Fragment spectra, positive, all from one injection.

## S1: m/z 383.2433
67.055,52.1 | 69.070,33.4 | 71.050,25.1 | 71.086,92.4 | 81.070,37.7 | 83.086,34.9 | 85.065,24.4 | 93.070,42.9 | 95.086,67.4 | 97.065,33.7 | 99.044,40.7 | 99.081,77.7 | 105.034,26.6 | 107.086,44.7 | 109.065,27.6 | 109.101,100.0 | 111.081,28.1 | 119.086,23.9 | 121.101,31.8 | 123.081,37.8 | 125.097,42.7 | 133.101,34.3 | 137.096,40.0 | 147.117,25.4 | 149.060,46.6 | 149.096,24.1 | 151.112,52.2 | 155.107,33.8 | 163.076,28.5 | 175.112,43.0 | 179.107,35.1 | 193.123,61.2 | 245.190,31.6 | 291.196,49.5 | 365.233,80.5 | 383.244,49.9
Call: Best ion formula, uncertain: C21H35O6+. (p = 0.74). It comes off at 3.6 min.
Fragment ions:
383.244: C21H35O6+ (precursor)
365.233: C21H33O5+ (loss of H2O)
291.196: C18H27O3+ (loss of C3H8O3)
245.190: C17H25O+
193.123: C12H17O2+
179.107: C11H15O2+
175.112: C12H15O+
163.076: C10H11O2+
155.107: C9H15O2+
151.112: C10H15O+
149.096: C10H13O+
149.060: C9H9O2+
147.117: C11H15+
137.096: C9H13O+
133.101: C10H13+
125.097: C8H13O+
123.081: C8H11O+
121.101: C9H13+
119.086: C9H11+
111.081: C7H11O+
109.101: C8H13+
109.065: C7H9O+
107.086: C8H11+
105.034: C7H5O+
99.081: C6H11O+
99.044: C5H7O2+
97.065: C6H9O+
95.086: C7H11+
93.070: C7H9+
85.065: C5H9O+
83.086: C6H11+
81.070: C6H9+
71.086: C5H11+
71.050: C4H7O+
69.070: C5H9+
67.055: C5H7+

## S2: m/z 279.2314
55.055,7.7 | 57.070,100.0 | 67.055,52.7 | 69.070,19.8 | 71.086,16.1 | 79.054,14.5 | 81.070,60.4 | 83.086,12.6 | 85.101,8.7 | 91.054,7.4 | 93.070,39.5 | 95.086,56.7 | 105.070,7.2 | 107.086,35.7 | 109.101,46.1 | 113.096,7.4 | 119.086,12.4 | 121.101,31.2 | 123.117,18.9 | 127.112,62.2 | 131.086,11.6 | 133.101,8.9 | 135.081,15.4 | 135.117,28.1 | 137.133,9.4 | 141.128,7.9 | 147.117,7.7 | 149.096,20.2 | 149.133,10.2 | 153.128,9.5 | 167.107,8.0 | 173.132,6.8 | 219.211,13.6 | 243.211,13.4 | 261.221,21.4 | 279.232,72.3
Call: The ion is C18H31O2+. (p = 1.00). It comes off at 3.7 min.
Fragment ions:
279.232: C18H31O2+ (precursor)
261.221: C18H29O+ (loss of H2O)
243.211: C18H27+ (loss of 2 H2O)
219.211: C16H27+ (loss of C2H4O2)
167.107: C10H15O2+
153.128: C10H17O+
149.133: C11H17+
149.096: C10H13O+
147.117: C11H15+
141.128: C9H17O+
137.133: C10H17+
135.117: C10H15+
135.081: C9H11O+
133.101: C10H13+
131.086: C10H11+
127.112: C8H15O+
123.117: C9H15+
121.101: C9H13+
119.086: C9H11+
113.096: C7H13O+
109.101: C8H13+
107.086: C8H11+
105.070: C8H9+
95.086: C7H11+
93.070: C7H9+
91.054: C7H7+
85.101: C6H13+
83.086: C6H11+
81.070: C6H9+
79.054: C6H7+
71.086: C5H11+
69.070: C5H9+
67.055: C5H7+
57.070: C4H9+
55.055: C4H7+

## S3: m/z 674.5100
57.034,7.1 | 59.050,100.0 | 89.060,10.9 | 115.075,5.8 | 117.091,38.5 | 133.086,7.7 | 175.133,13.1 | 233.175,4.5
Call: C33H68O12, seen as [M+NH4]+; assigned to PPG (11), CC(O)COC(C)COC(C)COC(C)COC(C)COC(C)COC(C)COC(C)COC(C)COC(C)COC(C)CO. (p = 0.92). It comes off at 3.7 min.
Structure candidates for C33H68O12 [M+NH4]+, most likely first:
PPG (11), CC(O)COC(C)COC(C)COC(C)COC(C)COC(C)COC(C)COC(C)COC(C)COC(C)COC(C)CO (0.92)
not listed (0.08)
Fragment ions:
233.175: C12H25O4+
175.133: C9H19O3+
133.086: C6H13O3+
117.091: C6H13O2+
115.075: C6H11O2+
89.060: C4H9O2+ (*COC(C)CO)
59.050: C3H7O+
57.034: C3H5O+

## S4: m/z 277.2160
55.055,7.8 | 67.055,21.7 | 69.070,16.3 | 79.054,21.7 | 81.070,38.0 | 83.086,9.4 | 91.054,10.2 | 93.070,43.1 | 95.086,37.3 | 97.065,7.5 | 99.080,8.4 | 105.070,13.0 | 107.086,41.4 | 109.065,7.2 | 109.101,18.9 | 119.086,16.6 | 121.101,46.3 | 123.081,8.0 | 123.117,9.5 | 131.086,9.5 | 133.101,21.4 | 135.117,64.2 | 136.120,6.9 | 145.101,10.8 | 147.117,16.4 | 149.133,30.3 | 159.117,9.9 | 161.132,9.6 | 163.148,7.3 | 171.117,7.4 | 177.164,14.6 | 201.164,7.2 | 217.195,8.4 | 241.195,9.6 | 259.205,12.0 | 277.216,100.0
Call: The ion is C18H29O2+. (p = 1.00). It comes off at 3.3 min.
Fragment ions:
277.216: C18H29O2+ (precursor)
259.205: C18H27O+ (loss of H2O)
241.195: C18H25+ (loss of 2 H2O)
217.195: C16H25+ (loss of C2H4O2)
201.164: C15H21+ (loss of C3H8O2)
177.164: C13H21+
163.148: C12H19+
161.132: C12H17+
159.117: C12H15+
149.133: C11H17+
147.117: C11H15+
145.101: C11H13+
135.117: C10H15+
133.101: C10H13+
131.086: C10H11+
123.117: C9H15+
123.081: C8H11O+
121.101: C9H13+
119.086: C9H11+
109.101: C8H13+
109.065: C7H9O+
107.086: C8H11+
105.070: C8H9+
99.080: C6H11O+
97.065: C6H9O+
95.086: C7H11+
93.070: C7H9+
91.054: C7H7+
83.086: C6H11+
81.070: C6H9+
79.054: C6H7+
69.070: C5H9+
67.055: C5H7+
55.055: C4H7+

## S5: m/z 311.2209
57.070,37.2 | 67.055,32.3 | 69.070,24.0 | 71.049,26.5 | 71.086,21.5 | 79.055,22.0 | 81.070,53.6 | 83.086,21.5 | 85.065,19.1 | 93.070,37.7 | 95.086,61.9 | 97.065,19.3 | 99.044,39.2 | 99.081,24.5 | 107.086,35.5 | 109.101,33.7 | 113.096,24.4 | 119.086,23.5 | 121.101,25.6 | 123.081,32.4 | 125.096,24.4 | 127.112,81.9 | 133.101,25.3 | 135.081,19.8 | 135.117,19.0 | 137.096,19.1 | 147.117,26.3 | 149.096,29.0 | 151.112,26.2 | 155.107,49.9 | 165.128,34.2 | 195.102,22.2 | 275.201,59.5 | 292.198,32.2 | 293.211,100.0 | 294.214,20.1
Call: The ion is C18H31O4+. (p = 0.99). It comes off at 3.6 min.
Fragment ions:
293.211: C18H29O3+ (loss of H2O)
275.201: C18H27O2+ (loss of 2 H2O)
195.102: C11H15O3+
165.128: C11H17O+
155.107: C9H15O2+
151.112: C10H15O+
149.096: C10H13O+
147.117: C11H15+
137.096: C9H13O+
135.117: C10H15+
135.081: C9H11O+
133.101: C10H13+
127.112: C8H15O+
125.096: C8H13O+
123.081: C8H11O+
121.101: C9H13+
119.086: C9H11+
113.096: C7H13O+
109.101: C8H13+
107.086: C8H11+
99.081: C6H11O+
99.044: C5H7O2+
97.065: C6H9O+
95.086: C7H11+
93.070: C7H9+
85.065: C5H9O+
83.086: C6H11+
81.070: C6H9+
79.055: C6H7+
71.086: C5H11+
71.049: C4H7O+
69.070: C5H9+
67.055: C5H7+
57.070: C4H9+

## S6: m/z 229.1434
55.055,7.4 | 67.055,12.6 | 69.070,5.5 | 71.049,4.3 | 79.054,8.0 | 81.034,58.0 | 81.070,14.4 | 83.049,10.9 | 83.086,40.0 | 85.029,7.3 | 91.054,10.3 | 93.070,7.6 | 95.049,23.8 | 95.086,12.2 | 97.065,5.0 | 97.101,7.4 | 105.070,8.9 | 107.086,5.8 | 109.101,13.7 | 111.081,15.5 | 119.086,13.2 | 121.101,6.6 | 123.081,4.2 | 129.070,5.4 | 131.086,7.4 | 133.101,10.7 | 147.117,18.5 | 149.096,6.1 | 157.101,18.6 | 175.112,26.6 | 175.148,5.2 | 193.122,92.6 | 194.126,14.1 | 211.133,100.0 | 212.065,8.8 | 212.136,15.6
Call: The ion is C12H21O4+. (p = 1.00). It comes off at 3.1 min.
Fragment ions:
211.133: C12H19O3+ (loss of H2O)
193.122: C12H17O2+ (loss of 2 H2O)
175.112: C12H15O+ (loss of 3 H2O)
157.101: C12H13+ (loss of H8O4)
149.096: C10H13O+ (loss of C2H8O3)
147.117: C11H15+ (loss of CH6O4)
133.101: C10H13+ (loss of C2H8O4)
131.086: C10H11+ (loss of C2H10O4)
129.070: C10H9+
123.081: C8H11O+
121.101: C9H13+
119.086: C9H11+
111.081: C7H11O+
109.101: C8H13+
107.086: C8H11+
105.070: C8H9+
97.101: C7H13+
97.065: C6H9O+
95.086: C7H11+
95.049: C6H7O+
93.070: C7H9+
91.054: C7H7+
85.029: C4H5O2+
83.086: C6H11+
83.049: C5H7O+
81.070: C6H9+
81.034: C5H5O+
79.054: C6H7+
71.049: C4H7O+
69.070: C5H9+
67.055: C5H7+
55.055: C4H7+

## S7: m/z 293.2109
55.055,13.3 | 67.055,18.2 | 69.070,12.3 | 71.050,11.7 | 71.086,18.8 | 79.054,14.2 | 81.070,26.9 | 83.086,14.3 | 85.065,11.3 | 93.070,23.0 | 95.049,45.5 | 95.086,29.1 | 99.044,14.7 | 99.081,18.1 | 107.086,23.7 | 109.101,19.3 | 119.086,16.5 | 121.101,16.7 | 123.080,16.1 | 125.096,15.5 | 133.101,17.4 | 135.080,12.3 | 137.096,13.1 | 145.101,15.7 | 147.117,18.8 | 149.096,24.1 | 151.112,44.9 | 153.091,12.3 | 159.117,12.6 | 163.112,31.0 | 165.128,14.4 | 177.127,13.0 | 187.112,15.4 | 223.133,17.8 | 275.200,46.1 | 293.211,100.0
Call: The ion is C18H29O3+. (p = 1.00). It comes off at 3.2 min.
Fragment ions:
293.211: C18H29O3+ (precursor)
275.200: C18H27O2+ (loss of H2O)
223.133: C13H19O3+ (loss of C5H10)
177.127: C12H17O+
165.128: C11H17O+
163.112: C11H15O+
159.117: C12H15+
153.091: C9H13O2+
151.112: C10H15O+
149.096: C10H13O+
147.117: C11H15+
145.101: C11H13+
137.096: C9H13O+
135.080: C9H11O+
133.101: C10H13+
125.096: C8H13O+
123.080: C8H11O+
121.101: C9H13+
119.086: C9H11+
109.101: C8H13+
107.086: C8H11+
99.081: C6H11O+
99.044: C5H7O2+
95.086: C7H11+
95.049: C6H7O+
93.070: C7H9+
85.065: C5H9O+
83.086: C6H11+
81.070: C6H9+
79.054: C6H7+
71.086: C5H11+
71.050: C4H7O+
69.070: C5H9+
67.055: C5H7+
55.055: C4H7+

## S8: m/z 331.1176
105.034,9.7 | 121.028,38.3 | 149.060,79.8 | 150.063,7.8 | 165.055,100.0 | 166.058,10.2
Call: Ion C18H19O6+, likely [M+H]+ of C18H18O6; structure open. (p = 0.98). It comes off at 3.3 min.
Structure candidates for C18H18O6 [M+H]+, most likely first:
O=C(OCCOCCOC(=O)c1ccc(O)cc1)c1ccccc1 (in silico) (0.15)
O=C(OCCOCCOC(=O)c1ccccc1O)c1ccccc1 (in silico) (0.03)
not listed (0.82)
Fragment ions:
165.055: C9H9O3+
149.060: C9H9O2+
121.028: C7H5O2+
105.034: C7H5O+

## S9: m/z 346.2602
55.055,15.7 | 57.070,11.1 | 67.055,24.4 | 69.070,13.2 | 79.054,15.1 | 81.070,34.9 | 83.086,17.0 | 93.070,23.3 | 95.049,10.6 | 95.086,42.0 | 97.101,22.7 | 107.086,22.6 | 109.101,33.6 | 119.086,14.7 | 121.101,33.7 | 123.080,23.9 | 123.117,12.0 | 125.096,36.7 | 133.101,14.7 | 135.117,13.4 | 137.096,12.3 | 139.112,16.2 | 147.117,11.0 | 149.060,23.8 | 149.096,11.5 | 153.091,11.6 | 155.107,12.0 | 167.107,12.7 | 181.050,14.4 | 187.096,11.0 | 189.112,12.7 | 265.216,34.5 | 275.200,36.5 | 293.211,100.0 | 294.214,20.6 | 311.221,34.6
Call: Ion C18H36NO5+, likely [M+NH4]+ of C18H32O5; structure open. (p = 0.95). It comes off at 3.4 min.
Fragment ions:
311.221: C18H31O4+ (loss of H2O + NH3)
293.211: C18H29O3+ (loss of 2 H2O + NH3)
275.200: C18H27O2+ (loss of H9NO3)
265.216: C17H29O2+ (loss of CH7NO3)
189.112: C9H17O4+
187.096: C9H15O4+
167.107: C10H15O2+
155.107: C9H15O2+
153.091: C9H13O2+
149.096: C10H13O+
149.060: C9H9O2+
147.117: C11H15+
139.112: C9H15O+
137.096: C9H13O+
135.117: C10H15+
133.101: C10H13+
125.096: C8H13O+
123.117: C9H15+
123.080: C8H11O+
121.101: C9H13+
119.086: C9H11+
109.101: C8H13+
107.086: C8H11+
97.101: C7H13+
95.086: C7H11+
95.049: C6H7O+
93.070: C7H9+
83.086: C6H11+
81.070: C6H9+
79.054: C6H7+
69.070: C5H9+
67.055: C5H7+
57.070: C4H9+
55.055: C4H7+

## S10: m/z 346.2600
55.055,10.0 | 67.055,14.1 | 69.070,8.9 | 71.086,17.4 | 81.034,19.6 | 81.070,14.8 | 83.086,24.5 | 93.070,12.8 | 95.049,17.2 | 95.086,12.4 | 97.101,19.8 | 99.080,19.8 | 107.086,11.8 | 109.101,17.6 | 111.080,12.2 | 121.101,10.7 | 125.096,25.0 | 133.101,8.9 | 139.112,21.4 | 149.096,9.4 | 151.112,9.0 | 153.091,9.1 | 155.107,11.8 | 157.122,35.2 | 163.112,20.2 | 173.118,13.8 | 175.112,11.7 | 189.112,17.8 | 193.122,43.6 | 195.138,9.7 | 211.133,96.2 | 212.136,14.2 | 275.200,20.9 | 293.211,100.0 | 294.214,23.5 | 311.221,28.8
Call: Ion C18H36NO5+, likely [M+NH4]+ of C18H32O5; structure open. (p = 0.99). It comes off at 3.1 min.
Fragment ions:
311.221: C18H31O4+ (loss of H2O + NH3)
293.211: C18H29O3+ (loss of 2 H2O + NH3)
275.200: C18H27O2+ (loss of H9NO3)
189.112: C9H17O4+
175.112: C12H15O+
173.118: C9H17O3+
163.112: C11H15O+
157.122: C9H17O2+
155.107: C9H15O2+
153.091: C9H13O2+
151.112: C10H15O+
149.096: C10H13O+
139.112: C9H15O+
133.101: C10H13+
125.096: C8H13O+
121.101: C9H13+
111.080: C7H11O+
109.101: C8H13+
107.086: C8H11+
99.080: C6H11O+
97.101: C7H13+
95.086: C7H11+
95.049: C6H7O+
93.070: C7H9+
83.086: C6H11+
81.070: C6H9+
81.034: C5H5O+
71.086: C5H11+
69.070: C5H9+
67.055: C5H7+
55.055: C4H7+

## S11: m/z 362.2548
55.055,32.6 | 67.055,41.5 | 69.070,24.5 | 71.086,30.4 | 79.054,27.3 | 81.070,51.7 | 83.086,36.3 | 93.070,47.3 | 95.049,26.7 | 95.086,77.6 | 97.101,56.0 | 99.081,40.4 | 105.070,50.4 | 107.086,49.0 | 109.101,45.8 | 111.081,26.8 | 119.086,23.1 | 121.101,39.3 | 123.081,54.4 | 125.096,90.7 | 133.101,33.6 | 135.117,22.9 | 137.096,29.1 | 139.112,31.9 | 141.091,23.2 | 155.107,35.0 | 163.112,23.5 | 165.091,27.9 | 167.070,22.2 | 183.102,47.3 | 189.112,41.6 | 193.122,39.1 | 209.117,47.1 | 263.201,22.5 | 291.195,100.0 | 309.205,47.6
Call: Ion C18H36NO6+, likely [M+NH4]+ of C18H32O6; structure open. (p = 0.98). It comes off at 3.1 min.
Fragment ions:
309.205: C18H29O4+ (loss of 2 H2O + NH3)
291.195: C18H27O3+ (loss of H9NO3)
263.201: C17H27O2+ (loss of CH9NO4)
193.122: C12H17O2+
189.112: C9H17O4+
183.102: C10H15O3+
167.070: C9H11O3+
165.091: C10H13O2+
163.112: C11H15O+
155.107: C9H15O2+
141.091: C8H13O2+
139.112: C9H15O+
137.096: C9H13O+
135.117: C10H15+
133.101: C10H13+
125.096: C8H13O+
123.081: C8H11O+
121.101: C9H13+
119.086: C9H11+
111.081: C7H11O+
109.101: C8H13+
107.086: C8H11+
105.070: C8H9+
99.081: C6H11O+
97.101: C7H13+
95.086: C7H11+
95.049: C6H7O+
93.070: C7H9+
83.086: C6H11+
81.070: C6H9+
79.054: C6H7+
71.086: C5H11+
69.070: C5H9+
67.055: C5H7+
55.055: C4H7+

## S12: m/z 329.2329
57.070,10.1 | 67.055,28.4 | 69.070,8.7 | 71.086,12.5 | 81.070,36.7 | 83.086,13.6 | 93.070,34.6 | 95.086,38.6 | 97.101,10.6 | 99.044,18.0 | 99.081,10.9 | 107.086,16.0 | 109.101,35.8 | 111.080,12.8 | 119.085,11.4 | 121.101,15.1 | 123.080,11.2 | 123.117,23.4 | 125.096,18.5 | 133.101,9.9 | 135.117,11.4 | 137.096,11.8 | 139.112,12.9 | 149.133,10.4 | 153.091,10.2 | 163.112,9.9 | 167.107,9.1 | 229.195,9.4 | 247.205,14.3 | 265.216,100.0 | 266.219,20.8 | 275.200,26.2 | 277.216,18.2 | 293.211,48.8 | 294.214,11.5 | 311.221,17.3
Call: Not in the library, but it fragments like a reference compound (O=C(O)CCCCCCCCCCC(=O)CCCCC(=O)O) offset by +14.0157 = +CH2. That gives C18H32O5 ([M+H]+). The formula is firmer than the structure. It comes off at 3.5 min.
Fragment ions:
311.221: C18H31O4+ (loss of H2O)
293.211: C18H29O3+ (loss of 2 H2O)
275.200: C18H27O2+ (loss of 3 H2O)
265.216: C17H29O2+ (loss of CH2O2 + H2O)
247.205: C17H27O+ (loss of CH6O4)
229.195: C17H25+
163.112: C11H15O+
149.133: C11H17+
137.096: C9H13O+
135.117: C10H15+
133.101: C10H13+
125.096: C8H13O+
123.117: C9H15+
123.080: C8H11O+
121.101: C9H13+
119.085: C9H11+
111.080: C7H11O+
109.101: C8H13+
107.086: C8H11+
99.081: C6H11O+
97.101: C7H13+
95.086: C7H11+
93.070: C7H9+
83.086: C6H11+
81.070: C6H9+
69.070: C5H9+
67.055: C5H7+

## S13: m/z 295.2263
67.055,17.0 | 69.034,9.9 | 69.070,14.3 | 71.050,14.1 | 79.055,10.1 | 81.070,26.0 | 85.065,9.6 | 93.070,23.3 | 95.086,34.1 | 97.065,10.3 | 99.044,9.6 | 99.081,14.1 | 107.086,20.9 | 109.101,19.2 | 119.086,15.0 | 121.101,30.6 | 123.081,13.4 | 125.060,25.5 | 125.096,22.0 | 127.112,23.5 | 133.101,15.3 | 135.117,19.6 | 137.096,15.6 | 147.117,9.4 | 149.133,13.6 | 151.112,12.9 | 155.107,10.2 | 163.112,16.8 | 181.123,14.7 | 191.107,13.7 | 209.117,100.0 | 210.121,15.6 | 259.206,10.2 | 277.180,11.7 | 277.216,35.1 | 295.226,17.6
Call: The ion is C18H31O3+. (p = 1.00). It comes off at 3.4 min.
Fragment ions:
295.226: C18H31O3+ (precursor)
277.216: C18H29O2+ (loss of H2O)
259.206: C18H27O+ (loss of 2 H2O)
209.117: C12H17O3+ (loss of C6H14)
181.123: C11H17O2+
163.112: C11H15O+
155.107: C9H15O2+
151.112: C10H15O+
149.133: C11H17+
147.117: C11H15+
137.096: C9H13O+
135.117: C10H15+
133.101: C10H13+
127.112: C8H15O+
125.096: C8H13O+
125.060: C7H9O2+
123.081: C8H11O+
121.101: C9H13+
119.086: C9H11+
109.101: C8H13+
107.086: C8H11+
99.081: C6H11O+
99.044: C5H7O2+
97.065: C6H9O+
95.086: C7H11+
93.070: C7H9+
85.065: C5H9O+
81.070: C6H9+
79.055: C6H7+
71.050: C4H7O+
69.070: C5H9+
69.034: C4H5O+
67.055: C5H7+

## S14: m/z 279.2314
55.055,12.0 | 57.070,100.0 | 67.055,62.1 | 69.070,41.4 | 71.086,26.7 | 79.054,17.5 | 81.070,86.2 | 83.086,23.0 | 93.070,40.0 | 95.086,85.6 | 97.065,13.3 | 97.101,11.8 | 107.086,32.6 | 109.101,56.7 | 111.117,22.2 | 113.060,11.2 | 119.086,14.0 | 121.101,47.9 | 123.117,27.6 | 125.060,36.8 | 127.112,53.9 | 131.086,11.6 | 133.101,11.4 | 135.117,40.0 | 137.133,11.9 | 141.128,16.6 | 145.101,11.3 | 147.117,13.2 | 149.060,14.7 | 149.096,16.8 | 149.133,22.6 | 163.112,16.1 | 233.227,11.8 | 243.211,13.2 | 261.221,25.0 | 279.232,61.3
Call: The ion is C18H31O2+. (p = 1.00). It comes off at 3.5 min.
Fragment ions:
279.232: C18H31O2+ (precursor)
261.221: C18H29O+ (loss of H2O)
243.211: C18H27+ (loss of 2 H2O)
233.227: C17H29+ (loss of CH2O2)
163.112: C11H15O+
149.133: C11H17+
149.096: C10H13O+
147.117: C11H15+
145.101: C11H13+
141.128: C9H17O+
137.133: C10H17+
135.117: C10H15+
133.101: C10H13+
131.086: C10H11+
127.112: C8H15O+
125.060: C7H9O2+
123.117: C9H15+
121.101: C9H13+
119.086: C9H11+
113.060: C6H9O2+
111.117: C8H15+
109.101: C8H13+
107.086: C8H11+
97.101: C7H13+
97.065: C6H9O+
95.086: C7H11+
93.070: C7H9+
83.086: C6H11+
81.070: C6H9+
79.054: C6H7+
71.086: C5H11+
69.070: C5H9+
67.055: C5H7+
57.070: C4H9+
55.055: C4H7+

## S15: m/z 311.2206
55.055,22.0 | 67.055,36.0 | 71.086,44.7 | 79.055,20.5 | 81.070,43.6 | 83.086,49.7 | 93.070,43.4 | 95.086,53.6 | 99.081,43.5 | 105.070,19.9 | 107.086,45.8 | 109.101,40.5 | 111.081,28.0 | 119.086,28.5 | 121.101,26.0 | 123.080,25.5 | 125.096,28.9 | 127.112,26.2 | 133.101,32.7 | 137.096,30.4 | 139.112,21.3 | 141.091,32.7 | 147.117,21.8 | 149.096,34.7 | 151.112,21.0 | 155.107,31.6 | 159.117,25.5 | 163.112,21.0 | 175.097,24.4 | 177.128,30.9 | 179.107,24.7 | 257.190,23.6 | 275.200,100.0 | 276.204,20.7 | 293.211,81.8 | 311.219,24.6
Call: The ion is C18H31O4+. (p = 1.00). It comes off at 3.3 min.
Fragment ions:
311.219: C18H31O4+ (precursor)
293.211: C18H29O3+ (loss of H2O)
275.200: C18H27O2+ (loss of 2 H2O)
257.190: C18H25O+ (loss of 3 H2O)
179.107: C11H15O2+
177.128: C12H17O+
175.097: C8H15O4+
163.112: C11H15O+
159.117: C12H15+
155.107: C9H15O2+
151.112: C10H15O+
149.096: C10H13O+
147.117: C11H15+
141.091: C8H13O2+
139.112: C9H15O+
137.096: C9H13O+
133.101: C10H13+
127.112: C8H15O+
125.096: C8H13O+
123.080: C8H11O+
121.101: C9H13+
119.086: C9H11+
111.081: C7H11O+
109.101: C8H13+
107.086: C8H11+
105.070: C8H9+
99.081: C6H11O+
95.086: C7H11+
93.070: C7H9+
83.086: C6H11+
81.070: C6H9+
79.055: C6H7+
71.086: C5H11+
67.055: C5H7+
55.055: C4H7+

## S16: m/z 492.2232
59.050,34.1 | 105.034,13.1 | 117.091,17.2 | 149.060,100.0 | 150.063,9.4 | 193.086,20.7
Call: Ion C25H34NO9+, likely [M+NH4]+ of C25H30O9; structure open. (p = 0.97). It comes off at 3.6 min.
Fragment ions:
193.086: C11H13O3+
149.060: C9H9O2+
117.091: C6H13O2+
105.034: C7H5O+
59.050: C3H7O+

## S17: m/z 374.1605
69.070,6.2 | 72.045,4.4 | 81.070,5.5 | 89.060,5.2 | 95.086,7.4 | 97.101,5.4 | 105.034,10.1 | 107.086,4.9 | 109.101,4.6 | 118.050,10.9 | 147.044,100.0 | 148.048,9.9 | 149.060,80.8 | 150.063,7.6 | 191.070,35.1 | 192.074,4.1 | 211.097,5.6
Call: Ion C20H24NO6+, likely [M+NH4]+ of C20H20O6; structure open. (p = 0.98). It comes off at 3.6 min.
Fragment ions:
211.097: C11H15O4+
191.070: C11H11O3+
149.060: C9H9O2+
147.044: C9H7O2+
109.101: C8H13+
107.086: C8H11+
105.034: C7H5O+
97.101: C7H13+
95.086: C7H11+
89.060: C4H9O2+
81.070: C6H9+
69.070: C5H9+

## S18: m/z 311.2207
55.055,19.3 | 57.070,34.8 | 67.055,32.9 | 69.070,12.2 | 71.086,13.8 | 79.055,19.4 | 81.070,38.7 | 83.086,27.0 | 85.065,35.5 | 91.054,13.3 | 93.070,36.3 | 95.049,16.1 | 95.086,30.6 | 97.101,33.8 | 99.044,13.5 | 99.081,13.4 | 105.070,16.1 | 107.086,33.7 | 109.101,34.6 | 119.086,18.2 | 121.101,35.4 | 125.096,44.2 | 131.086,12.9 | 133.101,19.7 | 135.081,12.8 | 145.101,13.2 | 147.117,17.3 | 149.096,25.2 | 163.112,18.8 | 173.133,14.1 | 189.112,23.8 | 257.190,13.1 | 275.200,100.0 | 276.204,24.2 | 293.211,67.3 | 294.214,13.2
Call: The ion is C18H31O4+. Class: Fatty Acyls. (p = 1.00). It comes off at 3.5 min.
Fragment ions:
293.211: C18H29O3+ (loss of H2O)
275.200: C18H27O2+ (loss of 2 H2O)
257.190: C18H25O+ (loss of 3 H2O)
189.112: C9H17O4+
163.112: C11H15O+
149.096: C10H13O+
147.117: C11H15+
145.101: C11H13+
135.081: C9H11O+
133.101: C10H13+
131.086: C10H11+
125.096: C8H13O+
121.101: C9H13+
119.086: C9H11+
109.101: C8H13+
107.086: C8H11+
105.070: C8H9+
99.081: C6H11O+
99.044: C5H7O2+
97.101: C7H13+
95.086: C7H11+
95.049: C6H7O+
93.070: C7H9+
91.054: C7H7+
85.065: C5H9O+
83.086: C6H11+
81.070: C6H9+
79.055: C6H7+
71.086: C5H11+
69.070: C5H9+
67.055: C5H7+
57.070: C4H9+
55.055: C4H7+

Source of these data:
Species: Homo sapiens
Acquired on: Q Exactive
Study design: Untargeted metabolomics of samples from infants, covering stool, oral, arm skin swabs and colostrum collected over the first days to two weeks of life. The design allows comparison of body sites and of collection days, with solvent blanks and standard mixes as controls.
Material: oral cavity swab
Time: day 6
Method: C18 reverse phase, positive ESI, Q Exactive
Extract: ethanol-water (9:1)
